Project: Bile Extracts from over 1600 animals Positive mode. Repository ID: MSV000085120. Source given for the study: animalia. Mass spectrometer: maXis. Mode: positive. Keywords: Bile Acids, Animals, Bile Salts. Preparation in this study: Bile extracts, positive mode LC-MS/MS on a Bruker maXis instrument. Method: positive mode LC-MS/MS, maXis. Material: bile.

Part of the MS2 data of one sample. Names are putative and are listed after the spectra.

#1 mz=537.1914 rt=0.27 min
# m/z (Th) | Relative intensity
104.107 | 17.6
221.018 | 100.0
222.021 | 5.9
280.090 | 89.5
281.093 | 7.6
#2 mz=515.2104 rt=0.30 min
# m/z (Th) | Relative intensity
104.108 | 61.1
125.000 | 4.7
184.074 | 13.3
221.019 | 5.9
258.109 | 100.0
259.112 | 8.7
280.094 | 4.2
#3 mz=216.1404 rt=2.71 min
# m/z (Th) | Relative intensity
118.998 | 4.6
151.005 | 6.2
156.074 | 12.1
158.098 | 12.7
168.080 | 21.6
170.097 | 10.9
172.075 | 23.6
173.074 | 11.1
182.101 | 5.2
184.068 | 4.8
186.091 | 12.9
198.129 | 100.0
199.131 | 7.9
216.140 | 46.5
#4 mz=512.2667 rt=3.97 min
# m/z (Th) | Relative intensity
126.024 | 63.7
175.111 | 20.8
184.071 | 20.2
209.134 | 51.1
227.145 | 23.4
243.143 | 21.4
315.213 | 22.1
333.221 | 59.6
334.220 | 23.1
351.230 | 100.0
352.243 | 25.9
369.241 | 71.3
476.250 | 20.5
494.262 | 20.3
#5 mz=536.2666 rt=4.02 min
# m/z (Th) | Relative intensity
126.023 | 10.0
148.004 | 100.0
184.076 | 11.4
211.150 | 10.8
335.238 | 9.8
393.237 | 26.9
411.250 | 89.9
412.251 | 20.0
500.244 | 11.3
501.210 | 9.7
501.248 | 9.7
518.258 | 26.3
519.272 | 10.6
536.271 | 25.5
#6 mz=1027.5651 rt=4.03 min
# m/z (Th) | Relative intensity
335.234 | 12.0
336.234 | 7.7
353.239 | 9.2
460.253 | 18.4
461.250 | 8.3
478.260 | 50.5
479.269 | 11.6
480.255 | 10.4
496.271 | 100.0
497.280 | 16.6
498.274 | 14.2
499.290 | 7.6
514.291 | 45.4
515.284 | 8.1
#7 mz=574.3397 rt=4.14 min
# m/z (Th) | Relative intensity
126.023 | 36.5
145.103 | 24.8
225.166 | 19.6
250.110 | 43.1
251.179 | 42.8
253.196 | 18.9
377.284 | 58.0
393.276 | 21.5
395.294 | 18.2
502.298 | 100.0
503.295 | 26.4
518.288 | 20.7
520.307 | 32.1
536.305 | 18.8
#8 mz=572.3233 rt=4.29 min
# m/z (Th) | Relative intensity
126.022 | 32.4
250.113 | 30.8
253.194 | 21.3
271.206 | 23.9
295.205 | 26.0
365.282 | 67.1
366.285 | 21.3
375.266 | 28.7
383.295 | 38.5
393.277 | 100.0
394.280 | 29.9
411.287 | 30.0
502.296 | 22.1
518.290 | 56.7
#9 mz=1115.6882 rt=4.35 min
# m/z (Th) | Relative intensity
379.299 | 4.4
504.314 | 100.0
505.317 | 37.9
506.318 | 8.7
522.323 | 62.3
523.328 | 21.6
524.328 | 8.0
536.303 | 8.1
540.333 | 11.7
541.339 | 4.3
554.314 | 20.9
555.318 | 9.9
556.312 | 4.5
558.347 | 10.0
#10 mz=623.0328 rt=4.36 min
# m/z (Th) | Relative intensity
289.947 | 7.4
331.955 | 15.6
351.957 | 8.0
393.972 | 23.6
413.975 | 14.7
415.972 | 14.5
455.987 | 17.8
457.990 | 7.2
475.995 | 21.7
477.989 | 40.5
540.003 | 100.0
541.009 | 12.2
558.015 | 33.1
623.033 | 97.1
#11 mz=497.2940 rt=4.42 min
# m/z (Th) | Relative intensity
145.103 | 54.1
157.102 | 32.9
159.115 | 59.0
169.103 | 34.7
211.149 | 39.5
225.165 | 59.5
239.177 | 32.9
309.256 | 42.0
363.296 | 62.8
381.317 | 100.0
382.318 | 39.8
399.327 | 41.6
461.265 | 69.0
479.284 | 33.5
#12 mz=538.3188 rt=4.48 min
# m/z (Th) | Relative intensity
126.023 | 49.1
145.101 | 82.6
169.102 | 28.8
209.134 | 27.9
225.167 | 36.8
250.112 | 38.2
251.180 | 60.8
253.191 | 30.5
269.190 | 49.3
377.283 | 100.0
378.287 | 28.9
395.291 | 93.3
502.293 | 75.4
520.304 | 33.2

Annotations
1 (537.1914): The ion is C16H40N2NaO12P2+. Class: Glycerophospholipids.
Annotated peaks: m/z 104.107 C5H14NO+
2 (515.2104): The ion is C16H41N2O12P2+. Class: Glycerophospholipids.
Annotated peaks: m/z 104.108 C5H14NO+; m/z 125.000 C2H6O4P+; m/z 184.074 C5H15NO4P+; m/z 258.109 C8H21NO6P+; m/z 280.094 C10H19NO6P+
3 (216.1404): Ion C14H18NO+, likely [M+H]+ of C14H17NO; structure open.
Annotated peaks: m/z 158.098 C11H12N+ loss of C3H6O; m/z 168.080 C12H10N+ loss of C2H8O; m/z 170.097 C12H12N+ loss of C2H6O; m/z 172.075 C11H10NO+ loss of C3H8; m/z 186.091 C12H12NO+ loss of C2H6; m/z 198.129 C14H16N+ loss of H2O; m/z 216.140 C14H18NO+ (precursor)
4 (512.2667): The ion is C26H42NO7S+.
Annotated peaks: m/z 126.024 C2H8NO3S+; m/z 175.111 C12H15O+; m/z 243.143 C13H23O2S+; m/z 333.221 C24H29O+ loss of C2H13NO6S; m/z 351.230 C24H31O2+ loss of C2H11NO5S; m/z 369.241 C24H33O3+ loss of C2H9NO4S; m/z 476.250 C26H38NO5S+ loss of 2 H2O; m/z 494.262 C26H40NO6S+ loss of H2O
Ranked candidates: CC(CCC(=O)NCCS(=O)(=O)O)C1CCC2C3C(O)C(O)C4CC(=O)CCC4(C)C3CC(O)C12C as [M+H-H2O]+ (0.06); CC(CCC(=O)NCCS(=O)(=O)O)C1CCC2C3C(=O)CC4CC(=O)CCC4(C)C3CC(O)C12C as [M+H]+ (in silico) (0.05); none of these (0.89)
5 (536.2666): Ion C26H43NNaO7S+, likely [M+Na]+ of C26H43NO7S; structure open.
Annotated peaks: m/z 126.023 C2H8NO3S+; m/z 518.258 C26H41NNaO6S+ loss of H2O; m/z 536.271 C26H43NNaO7S+ (precursor)
Ranked candidates for C26H43NO7S [M+Na]+: 7-oxo-taurodeoxycholate, CC(CCC(=O)NCCS(=O)(=O)O)C1CCC2C3C(=O)CC4CC(O)CCC4(C)C3CC(O)C12C (0.30); none of these (0.70)
6 (1027.5651): The ion is C52H87N2O14S2+.
Ranked candidates for C26H43NO7S [2M+H]+: 7-oxo-taurodeoxycholate, CC(CCC(=O)NCCS(=O)(=O)O)C1CCC2C3C(=O)CC4CC(O)CCC4(C)C3CC(O)C12C (0.30); none of these (0.70)
7 (574.3397): Ion C29H52NO8S+, likely [M+H]+ of C29H51NO8S; structure open.
Annotated peaks: m/z 126.023 C2H8NO3S+; m/z 250.110 C10H20NO4S+; m/z 251.179 C19H23+; m/z 393.276 C27H37O2+ loss of C2H15NO6S; m/z 502.298 C29H44NO4S+ loss of H8O4; m/z 520.307 C29H46NO5S+ loss of 3 H2O
8 (572.3233): The ion is C29H50NO8S+. Class: Steroids and steroid derivatives.
Annotated peaks: m/z 126.022 C2H8NO3S+; m/z 250.113 C10H20NO4S+; m/z 253.194 C19H25+; m/z 271.206 C19H27O+; m/z 295.205 C21H27O+; m/z 365.282 C26H37O+; m/z 375.266 C27H35O+ loss of C2H15NO7S; m/z 393.277 C27H37O2+ loss of C2H13NO6S; m/z 411.287 C27H39O3+ loss of C2H11NO5S
9 (1115.6882): The ion is C58H103N2O14S2+.
Ranked candidates for C29H51NO7S [2M+H]+: CC(CCCC(C)C1CCC2C3C(O)CC4CC(O)CCC4(C)C3CC(O)C12C)C(=O)NCCS(=O)(=O)O (0.30); CC(CCCC(C)C1CCC2C3C(O)CC4CC(O)CC(O)C4(C)C3CCC12C)C(=O)NCCS(=O)(=O)O (0.04); none of these (0.66)
10 (623.0328): No annotation.
11 (497.2940): The ion is C27H45O6S+.
Annotated peaks: m/z 145.103 C11H13+; m/z 157.102 C12H13+; m/z 159.115 C12H15+; m/z 169.103 C10H17S+; m/z 211.149 C16H19+; m/z 309.256 C23H33+ loss of C4H12O6S; m/z 381.317 C24H45OS+ loss of C3O5; m/z 399.327 C27H43O2+ loss of H2O4S; m/z 479.284 C27H43O5S+ loss of H2O
12 (538.3188): The ion is C29H48NO6S+.
Annotated peaks: m/z 126.023 C2H8NO3S+; m/z 145.101 C11H13+; m/z 169.102 C13H13+; m/z 225.167 C14H25S+; m/z 250.112 C10H20NO4S+; m/z 251.180 C19H23+; m/z 269.190 C19H25O+; m/z 377.283 C27H37O+ loss of C2H11NO5S; m/z 395.291 C27H39O2+ loss of C2H9NO4S
